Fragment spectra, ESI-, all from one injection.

spec = Spectrum(Title="S1", Energy=57, Z="1-", PrecursorMz=282.0843, mzs=np.array([66.0096, 107.0362, 108.0204, 126.0307, 133.0155, 150.0420, 282.0842]), intensities=np.array([0.06, 0.04, 0.08, 0.10, 0.30, 1.00, 0.48]), label=["", "C4H3N4-", "C4H2N3O-", "C4H4N3O2-", "", "C5H4N5O- (*n1cnc2c(=O)[nH]c(N)nc21)", "precursor"])
-> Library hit: Guanosine; C10H13N5O5; [M-H]-; Nc1nc2c(ncn2C2OC(CO)C(O)C2O)c(=O)[nH]1. Belongs to Nucleosides, nucleotides, and analogues > Purine nucleosides. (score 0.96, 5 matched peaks). Elutes at 7.2 min.

spec = Spectrum(Title="S2", Energy=57, Z="1-", PrecursorMz=222.0983, mzs=np.array([58.0296, 59.0137, 71.0139, 72.0454, 72.9930, 78.9590, 84.0455, 85.0294, 89.0245, 96.0454, 98.0613, 99.9258, 100.0404, 101.0244, 102.0558, 113.0243, 114.0560, 118.8999, 123.9016, 126.0557, 130.0509, 138.0555, 156.0667, 162.0778, 166.8661, 168.8628, 172.0614, 177.9135, 180.0876, 183.9128, 184.8761, 186.8744, 202.8873, 204.0880, 204.8840, 222.0983]), intensities=np.array([0.14, 0.94, 0.37, 0.03, 0.03, 0.07, 0.06, 0.08, 0.09, 0.11, 0.04, 0.03, 0.26, 0.06, 0.05, 0.06, 0.41, 0.07, 0.04, 0.18, 0.16, 0.14, 0.13, 0.03, 0.04, 0.04, 0.05, 0.04, 0.07, 0.10, 0.19, 0.19, 0.22, 0.07, 0.22, 1.00]), label=["C2H4NO-", "C2H3O2-", "C3H3O2-", "", "", "", "C4H6NO-", "C4H5O2-", "C3H5O3-", "C5H6NO-", "C5H8NO-", "", "C4H6NO2-", "C4H5O3-", "C4H8NO2-", "C5H5O3-", "C5H8NO2-", "", "", "C6H8NO2-", "C5H8NO3-", "C7H8NO2-", "C7H10NO3-", "", "", "", "C7H10NO4-", "", "C6H14NO5-", "", "", "", "", "C8H14NO5-", "", "precursor"])
-> Composition C8H16NO6-; not identified further. Elutes at 7.3 min.

spec = Spectrum(Title="S3", Energy=57, Z="1-", PrecursorMz=268.1038, mzs=np.array([58.0297, 59.0137, 65.0758, 71.0137, 89.9622, 96.0455, 101.0245, 114.0560, 126.0549, 130.0502, 138.0558, 151.8256, 162.0741, 181.8975, 184.8765, 186.8734, 202.8864, 204.8837, 220.1100, 221.8424, 222.0984, 232.1845]), intensities=np.array([0.05, 0.17, 0.02, 0.07, 0.03, 0.03, 0.02, 0.07, 0.05, 0.04, 0.04, 0.02, 0.03, 0.04, 0.05, 0.06, 0.05, 0.07, 0.04, 0.49, 1.00, 0.02]), label=["C2H4NO-", "C2H3O2-", "", "C3H3O2-", "", "", "", "C5H8NO2-", "", "C5H8NO3-", "", "", "", "", "", "", "", "", "", "", "C8H16NO6-", ""])
-> Composition C9H18NO8-; not identified further. Elutes at 7.3 min.

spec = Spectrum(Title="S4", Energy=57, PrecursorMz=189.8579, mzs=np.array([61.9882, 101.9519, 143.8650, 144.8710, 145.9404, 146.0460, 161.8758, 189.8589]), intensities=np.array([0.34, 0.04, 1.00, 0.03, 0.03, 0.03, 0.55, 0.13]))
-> Unknown. Elutes at 7.3 min.

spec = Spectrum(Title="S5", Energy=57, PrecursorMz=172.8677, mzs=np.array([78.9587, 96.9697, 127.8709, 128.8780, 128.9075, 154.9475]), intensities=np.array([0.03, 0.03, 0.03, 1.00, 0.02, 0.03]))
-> No confident match or formula. Elutes at 7.3 min.

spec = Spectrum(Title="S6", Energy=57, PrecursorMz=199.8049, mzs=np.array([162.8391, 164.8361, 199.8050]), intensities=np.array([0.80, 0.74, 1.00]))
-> Not annotated. Elutes at 7.3 min.

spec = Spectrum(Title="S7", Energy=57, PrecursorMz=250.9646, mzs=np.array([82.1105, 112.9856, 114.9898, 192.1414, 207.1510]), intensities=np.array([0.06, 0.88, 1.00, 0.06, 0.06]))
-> Not annotated. Elutes at 7.5 min.

spec = Spectrum(Title="S8", Energy=57, Z="1-", PrecursorMz=227.0772, mzs=np.array([71.0139, 101.0244, 112.0947, 140.9062, 181.0718]), intensities=np.array([0.09, 0.10, 0.09, 0.09, 1.00]), label=["C3H3O2-", "C4H5O3-", "", "", "C6H13O6-"])
-> Composition C7H15O8-; not identified further. Likely class: Organooxygen compounds. Elutes at 7.8 min.

spec = Spectrum(Title="S9", Energy=57, Z="1-", PrecursorMz=187.1086, mzs=np.array([51.0305, 88.0404, 120.0126, 143.1187, 187.1091]), intensities=np.array([0.12, 0.37, 0.15, 0.36, 1.00]), label=["", "C3H6NO2-", "", "C7H15N2O-", "precursor"])
-> Ion C8H15N2O3-, likely [M-H]- of C8H16N2O3; structure open. Likely class: Carboxylic acids and derivatives. Elutes at 7.8 min.
Chance of each structure for C8H16N2O3 [M-H]-: Val-L-Ala, CC(NC(=O)C(N)C(C)C)C(=O)O, p=0.24; 2-[[2-[ethyl(methyl)amino]acetyl]amino]propanoic acid, CCN(C)CC(=O)NC(C)C(=O)O, p=0.08; Ala-Val, CC(N)C(=O)NC(C(=O)O)C(C)C, p=0.04; other, p=0.64

spec = Spectrum(Title="S10", Energy=57, Z="1-", PrecursorMz=199.0011, mzs=np.array([78.9590, 96.9696, 166.9751, 179.0338]), intensities=np.array([0.98, 1.00, 0.03, 0.03]), label=["O3P-", "H2O4P-", "", ""])
-> Ion C4H8O7P-, likely [M-H]- of C4H9O7P; structure open. Elutes at 8.0 min.
Chance of each structure for C4H9O7P [M-H]-: COC(=O)C(O)COP(=O)(O)O (in silico), p=0.11; Erythrose 4-phosphate, O=CC(O)C(O)COP(=O)(O)O, p=0.10; COC(COP(=O)(O)O)C(=O)O (in silico), p=0.05; other, p=0.74

spec = Spectrum(Title="S11", Energy=57, Z="1-", PrecursorMz=247.0393, mzs=np.array([74.0248, 80.0629, 125.0718, 139.0510, 157.0622, 169.0617, 183.0410, 195.0406, 247.0386]), intensities=np.array([1.00, 0.30, 0.75, 0.54, 0.39, 0.96, 0.98, 0.47, 0.39]), label=["C2H4NO2-", "", "C6H9N2O-", "C6H7N2O2-", "C6H9N2O3-", "C7H9N2O3-", "C7H7N2O4-", "C8H7N2O4-", "precursor"])
-> Ion C8H11N2O5S-, likely [M-H]- of C8H12N2O5S; structure open. Likely class: Carboxylic acids and derivatives. Elutes at 8.0 min.
Chance of each structure for C8H12N2O5S [M-H]-: O=C(O)CNC(=O)C1CSCC(C(=O)O)N1 (in silico), p=0.11; O=C(O)CN(CC(=O)O)C(=O)C1CSCN1, p=0.08; other, p=0.81

spec = Spectrum(Title="S12", Energy=57, Z="1-", PrecursorMz=237.0915, mzs=np.array([79.9574, 80.9649, 106.9808, 237.0914]), intensities=np.array([1.00, 0.05, 0.04, 0.97]), label=["", "HO3S-", "", "precursor"])
-> [M-H]- of C8H18N2O4S: 4-(2-Hydroxyethyl)-1-piperazineethanesulfonic acid, O=S(=O)(O)CCN1CCN(CCO)CC1. Likely class: Diazinanes. Elutes at 8.0 min.
Chance of each structure for C8H18N2O4S [M-H]-: 4-(2-Hydroxyethyl)-1-piperazineethanesulfonic acid, O=S(=O)(O)CCN1CCN(CCO)CC1, p=0.94; other, p=0.06

spec = Spectrum(Title="S13", Energy=57, Z="1-", PrecursorMz=203.0173, mzs=np.array([59.0138, 72.9930, 75.0087, 117.0198, 135.0299]), intensities=np.array([0.02, 0.03, 0.31, 0.02, 1.00]), label=["", "", "C2H3O3-", "", "C4H7O5-"])
-> Composition C5H8NaO7-; not identified further. Another ion of the same compound would help confirm this. Elutes at 8.1 min.

spec = Spectrum(Title="S14", Energy=57, Z="1-", PrecursorMz=198.0495, mzs=np.array([78.9592, 88.0404, 96.9694, 112.0517, 130.0619, 156.0277]), intensities=np.array([0.02, 1.00, 0.02, 0.02, 0.32, 0.03]), label=["", "C3H6NO2-", "", "", "C4H8N3O2-", ""])
-> Ion C5H9N3NaO4-, likely [M-H+HCOONa]- of C4H9N3O2; structure open. Another ion of the same compound would help confirm this. Elutes at 8.1 min.

spec = Spectrum(Title="S15", Energy=57, Z="1-", PrecursorMz=261.0286, mzs=np.array([59.0135, 63.9623, 71.0137, 79.9570, 88.0401, 96.9600, 101.0244, 181.0708, 261.0285]), intensities=np.array([0.03, 0.02, 0.04, 0.04, 0.03, 1.00, 0.02, 0.03, 0.68]), label=["", "", "C3H3O2-", "", "", "HO4S-", "", "", "precursor"])
-> Composition C6H13O9S-; not identified further. Likely class: Organic sulfuric acids and derivatives. Elutes at 8.1 min.

spec = Spectrum(Title="S16", Energy=57, Z="1-", PrecursorMz=130.0509, mzs=np.array([61.9882, 71.0138, 84.0450, 88.0405, 96.9187, 118.1217, 128.0352, 130.0509]), intensities=np.array([0.50, 0.08, 0.12, 1.00, 0.07, 0.07, 0.46, 0.94]), label=["", "C3H3O2-", "C4H6NO-", "C3H6NO2-", "", "", "", "precursor"])
-> Composition C5H8NO3-; not identified further. Likely class: Carboxylic acids and derivatives. Elutes at 8.1 min.

spec = Spectrum(Title="S17", Energy=57, Z="1-", PrecursorMz=105.0193, mzs=np.array([72.9932, 75.0089, 95.0524, 105.0192]), intensities=np.array([0.40, 0.35, 0.19, 1.00]), label=["C2HO3-", "C2H3O3-", "", "precursor"])
-> Ion C3H5O4-, likely [M-H]- of C3H6O4; structure open. Elutes at 8.1 min.
Chance of each structure for C3H6O4 [M-H]-: Glyceric acid, O=C(O)C(O)CO, p=0.38; 2-(hydroxymethyl)oxirane-2,3-diol, OCC1(O)OC1O, p=0.12; 1,1,3-trihydroxypropan-2-one, O=C(CO)C(O)O (in silico), p=0.05; other, p=0.45

spec = Spectrum(Title="S18", Energy=57, Z="1-", PrecursorMz=311.0984, mzs=np.array([55.0188, 57.0345, 59.0137, 71.0138, 85.0295, 89.0244, 95.0139, 113.0006, 113.0244, 143.0349, 161.0455]), intensities=np.array([0.02, 0.04, 0.10, 0.34, 0.39, 0.10, 0.15, 0.02, 1.00, 0.03, 0.16]), label=["", "C3H5O-", "C2H3O2-", "C3H3O2-", "C4H5O2-", "C3H5O3-", "C5H3O2-", "", "C5H5O3-", "", "C6H9O5-"])
-> Ion C11H19O10-, likely [M-H]- of C11H20O10; structure open. Likely class: Organooxygen compounds. Elutes at 8.1 min.
Chance of each structure for C11H20O10 [M-H]-: Arabino-galactose, OCC1OC(O)C(O)C(OC2OCC(O)C(O)C2O)C1O, p=0.14; beta-Gal-(1->3)-Ara, OCC1OC(OC2C(O)COC(O)C2O)C(O)C(O)C1O, p=0.04; OCC(O)C1OC(OC2C(O)OCC(O)C2O)C(O)C1O, p=0.03; other, p=0.79

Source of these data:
Species: Homo sapiens
Mass spectrometer: Thermo Q Exactive HF hybrid Orbitrap
Run details: strain: A549; material: A549 cells; time: 4 days; treatment: mock infection (DMEM only); genotype: Human
Data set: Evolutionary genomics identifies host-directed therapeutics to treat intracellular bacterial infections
